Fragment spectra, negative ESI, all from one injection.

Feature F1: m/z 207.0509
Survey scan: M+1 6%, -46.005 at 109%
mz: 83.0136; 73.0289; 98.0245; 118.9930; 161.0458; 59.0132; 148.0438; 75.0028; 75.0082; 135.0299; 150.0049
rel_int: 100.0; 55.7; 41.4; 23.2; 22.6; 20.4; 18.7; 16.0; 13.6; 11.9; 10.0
annotation: C4H3O2- loss of C3H8O5; C3H5O2- loss of C4H6O5; -; -; C6H9O5- loss of CH2O2; C2H3O2- loss of C5H8O5; -; -; C2H3O3- loss of C5H8O4; C4H7O5- loss of C3H4O2; -
Assignment: Composition C7H11O7-; not identified further. Retention time: 84 s. CE 40.

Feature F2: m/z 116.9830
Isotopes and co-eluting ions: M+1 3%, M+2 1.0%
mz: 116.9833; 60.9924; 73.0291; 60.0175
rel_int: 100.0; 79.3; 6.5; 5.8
annotation: C3HO5- (precursor); CHO3- loss of C2O2; -; -
Assignment: C3HO5-; most likely C3H2O5 as [M-H]-. No structure assigned. Retention time: 93 s. CE 40.
Possible structures for C3H2O5 [M-H]- (probability): O=C1OC(=O)C(O)O1 (in silico) 12%; carboxy 2-oxoacetate, O=CC(=O)OC(=O)O 11%; something else 77%

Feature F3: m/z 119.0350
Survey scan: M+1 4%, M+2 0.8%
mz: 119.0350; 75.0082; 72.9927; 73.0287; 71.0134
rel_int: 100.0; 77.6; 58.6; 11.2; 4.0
annotation: C4H7O4- (precursor); C2H3O3- loss of C2H4O; C2HO3- loss of C2H6O; C3H5O2- loss of CH2O2; C3H3O2- loss of CH4O2
Assignment: Composition C4H7O4-; not identified further. Retention time: 58 s. CE 40.

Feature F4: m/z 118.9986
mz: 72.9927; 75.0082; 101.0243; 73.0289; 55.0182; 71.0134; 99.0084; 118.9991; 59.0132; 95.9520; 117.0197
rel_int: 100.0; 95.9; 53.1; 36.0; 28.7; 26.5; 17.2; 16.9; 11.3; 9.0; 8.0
annotation: C2HO3- loss of CH2O2; C2H3O3- loss of CO2; -; -; -; -; -; C3H3O5- (precursor); -; -; -
Assignment: Composition C3H3O5-; not identified further. Retention time: 56 s. CE 40.

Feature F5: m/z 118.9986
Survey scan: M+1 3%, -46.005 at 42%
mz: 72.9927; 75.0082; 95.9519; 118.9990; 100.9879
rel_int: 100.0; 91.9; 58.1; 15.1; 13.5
annotation: C2HO3- loss of CH2O2; C2H3O3- loss of CO2; -; C3H3O5- (precursor); C3HO4- loss of H2O
Assignment: Composition C3H3O5-; not identified further. Retention time: 102 s. CE 40.

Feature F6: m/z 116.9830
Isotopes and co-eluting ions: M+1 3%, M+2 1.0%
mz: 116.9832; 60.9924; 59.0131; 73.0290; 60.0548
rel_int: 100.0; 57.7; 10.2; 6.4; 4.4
annotation: C3HO5- (precursor); CHO3- loss of C2O2; -; -; -
Assignment: C3HO5-; most likely C3H2O5 as [M-H]-. No structure assigned. Retention time: 50 s. CE 40.
Possible structures for C3H2O5 [M-H]- (probability): O=C1OC(=O)C(O)O1 (in silico) 15%; carboxy 2-oxoacetate, O=CC(=O)OC(=O)O 12%; something else 73%

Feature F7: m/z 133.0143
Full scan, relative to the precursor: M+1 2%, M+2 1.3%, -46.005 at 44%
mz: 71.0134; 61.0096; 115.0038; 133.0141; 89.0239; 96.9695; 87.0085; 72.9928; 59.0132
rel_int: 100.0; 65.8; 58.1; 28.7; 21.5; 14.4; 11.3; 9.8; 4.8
annotation: C3H3O2- loss of CH2O3; -; C4H3O4- loss of H2O; C4H5O5- (precursor); C3H5O3- loss of CO2; -; C3H3O3- loss of CH2O2; C2HO3- loss of C2H4O2; C2H3O2- loss of C2H2O3
Assignment: Composition C4H5O5-; not identified further. Retention time: 67 s. CE 40.

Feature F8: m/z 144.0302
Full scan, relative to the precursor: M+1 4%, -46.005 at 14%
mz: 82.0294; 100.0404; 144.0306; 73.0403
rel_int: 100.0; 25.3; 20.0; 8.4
annotation: C4H4NO- loss of CH2O3; C4H6NO2- loss of CO2; C5H6NO4- (precursor); -
Assignment: Composition C5H6NO4-; not identified further. Retention time: 82 s. CE 40.

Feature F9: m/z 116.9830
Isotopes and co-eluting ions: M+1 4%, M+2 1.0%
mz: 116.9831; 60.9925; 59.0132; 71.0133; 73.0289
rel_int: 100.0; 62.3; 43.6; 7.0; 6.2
annotation: C3HO5- (precursor); CHO3- loss of C2O2; -; -; -
Assignment: Composition C3HO5-; not identified further. Retention time: 82 s. CE 40.

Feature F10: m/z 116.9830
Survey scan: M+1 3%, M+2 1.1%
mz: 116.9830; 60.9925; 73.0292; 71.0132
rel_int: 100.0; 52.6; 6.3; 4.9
annotation: C3HO5- (precursor); CHO3- loss of C2O2; -; -
Assignment: C3HO5-; most likely C3H2O5 as [M-H]-. No structure assigned. Retention time: 61 s. CE 40.
Possible structures for C3H2O5 [M-H]- (probability): O=C1OC(=O)C(O)O1 (in silico) 15%; carboxy 2-oxoacetate, O=CC(=O)OC(=O)O 12%; something else 73%

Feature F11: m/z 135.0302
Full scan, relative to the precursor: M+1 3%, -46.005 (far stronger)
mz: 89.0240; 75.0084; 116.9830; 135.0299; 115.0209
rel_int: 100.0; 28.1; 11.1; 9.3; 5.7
annotation: C3H5O3- loss of CH2O2; C2H3O3- loss of C2H4O2; -; C4H7O5- (precursor); -
Assignment: Composition C4H7O5-; not identified further. Retention time: 71 s. CE 40.

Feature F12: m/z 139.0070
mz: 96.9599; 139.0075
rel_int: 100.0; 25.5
annotation: HO4S- loss of C3H6; C3H7O4S- (precursor)
Assignment: C3H7O4S-; most likely C3H8O4S as [M-H]-. No structure assigned. Retention time: 108 s. CE 40.
Possible structures for C3H8O4S [M-H]- (probability): propan-2-yl hydrogen sulfate, CC(C)OS(=O)(=O)O 26%; propyl hydrogen sulfate, CCCOS(=O)(=O)O 19%; something else 55%

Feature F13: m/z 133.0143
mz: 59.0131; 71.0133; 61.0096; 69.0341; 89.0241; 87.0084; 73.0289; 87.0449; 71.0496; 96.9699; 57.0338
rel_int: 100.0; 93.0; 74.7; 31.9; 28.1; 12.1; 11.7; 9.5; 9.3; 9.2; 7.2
annotation: C2H3O2- loss of C2H2O3; C3H3O2- loss of CH2O3; -; -; C3H5O3- loss of CO2; C3H3O3- loss of CH2O2; -; -; -; -; -
Assignment: Composition C4H5O5-; not identified further. Retention time: 94 s. CE 40.

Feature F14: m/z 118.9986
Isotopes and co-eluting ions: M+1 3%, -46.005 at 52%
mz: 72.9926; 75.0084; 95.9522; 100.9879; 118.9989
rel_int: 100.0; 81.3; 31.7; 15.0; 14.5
annotation: C2HO3- loss of CH2O2; C2H3O3- loss of CO2; -; C3HO4- loss of H2O; C3H3O5- (precursor)
Assignment: Composition C3H3O5-; not identified further. Retention time: 91 s. CE 40.

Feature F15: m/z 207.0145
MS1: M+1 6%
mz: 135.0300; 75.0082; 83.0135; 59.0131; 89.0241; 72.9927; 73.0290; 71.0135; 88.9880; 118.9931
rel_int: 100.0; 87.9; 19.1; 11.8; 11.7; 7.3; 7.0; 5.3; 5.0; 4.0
annotation: C4H7O5- loss of C2O3; C2H3O3- loss of C4H4O5; C4H3O2- loss of C2H4O6; C2H3O2- loss of C4H4O6; C3H5O3- loss of C3H2O5; C2HO3- loss of C4H6O5; C3H5O2- loss of C3H2O6; C3H3O2- loss of C3H4O6; C2HO4- loss of C4H6O4; -
Assignment: C6H7O8-; most likely C6H8O8 as [M-H]-. No structure assigned. Retention time: 62 s. CE 40.
Possible structures for C6H8O8 [M-H]- (probability): 3,4-dihydroxy-2-oxalooxybutanoic acid, O=C(O)C(=O)OC(C(=O)O)C(O)CO 37%; 2,3-dihydroxy-4-oxalooxybutanoic acid, O=C(O)C(=O)OCC(O)C(O)C(=O)O (in silico) 7%; 2,4-dihydroxy-3-oxalooxybutanoic acid, O=C(O)C(=O)OC(CO)C(O)C(=O)O (in silico) 3%; something else 53%

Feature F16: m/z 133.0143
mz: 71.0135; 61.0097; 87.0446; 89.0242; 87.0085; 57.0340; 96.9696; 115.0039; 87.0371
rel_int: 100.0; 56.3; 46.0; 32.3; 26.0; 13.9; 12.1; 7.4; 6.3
annotation: C3H3O2- loss of CH2O3; -; -; C3H5O3- loss of CO2; C3H3O3- loss of CH2O2; -; -; C4H3O4- loss of H2O; -
Assignment: Composition C4H5O5-; not identified further. Retention time: 78 s. CE 40.

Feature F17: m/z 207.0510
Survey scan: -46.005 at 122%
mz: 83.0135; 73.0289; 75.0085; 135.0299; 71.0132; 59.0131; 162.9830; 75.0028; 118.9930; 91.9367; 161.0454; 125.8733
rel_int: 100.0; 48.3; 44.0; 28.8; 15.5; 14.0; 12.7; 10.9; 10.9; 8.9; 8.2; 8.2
annotation: C4H3O2- loss of C3H8O5; C3H5O2- loss of C4H6O5; C2H3O3- loss of C5H8O4; C4H7O5- loss of C3H4O2; C3H3O2- loss of C4H8O5; C2H3O2- loss of C5H8O5; -; -; -; -; C6H9O5- loss of CH2O2; -
Assignment: Composition C7H11O7-; not identified further. Retention time: 70 s. CE 40.

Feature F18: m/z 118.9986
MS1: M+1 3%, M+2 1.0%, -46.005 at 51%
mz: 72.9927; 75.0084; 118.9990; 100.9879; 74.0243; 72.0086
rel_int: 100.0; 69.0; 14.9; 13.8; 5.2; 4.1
annotation: C2HO3- loss of CH2O2; C2H3O3- loss of CO2; C3H3O5- (precursor); C3HO4- loss of H2O; -; -
Assignment: Composition C3H3O5-; not identified further. Retention time: 35 s. CE 40.

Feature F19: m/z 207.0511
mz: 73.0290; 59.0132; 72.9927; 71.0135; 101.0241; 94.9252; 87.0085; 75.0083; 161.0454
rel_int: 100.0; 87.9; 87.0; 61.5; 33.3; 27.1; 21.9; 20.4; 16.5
annotation: C3H5O2- loss of C4H6O5; C2H3O2- loss of C5H8O5; C2HO3- loss of C5H10O4; C3H3O2- loss of C4H8O5; C4H5O3- loss of C3H6O4; -; C3H3O3- loss of C4H8O4; C2H3O3- loss of C5H8O4; C6H9O5- loss of CH2O2
Assignment: Composition C7H11O7-; not identified further. Retention time: 45 s. CE 40.

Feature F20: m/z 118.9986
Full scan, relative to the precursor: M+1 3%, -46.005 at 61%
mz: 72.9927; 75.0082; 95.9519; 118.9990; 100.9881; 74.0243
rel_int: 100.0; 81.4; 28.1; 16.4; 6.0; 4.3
annotation: C2HO3- loss of CH2O2; C2H3O3- loss of CO2; -; C3H3O5- (precursor); C3HO4- loss of H2O; -
Assignment: Composition C3H3O5-; not identified further. Retention time: 79 s. CE 40.

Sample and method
Organism: Canis lupus familiaris
Acquired on: Thermo Q Exactive Orbitrap
This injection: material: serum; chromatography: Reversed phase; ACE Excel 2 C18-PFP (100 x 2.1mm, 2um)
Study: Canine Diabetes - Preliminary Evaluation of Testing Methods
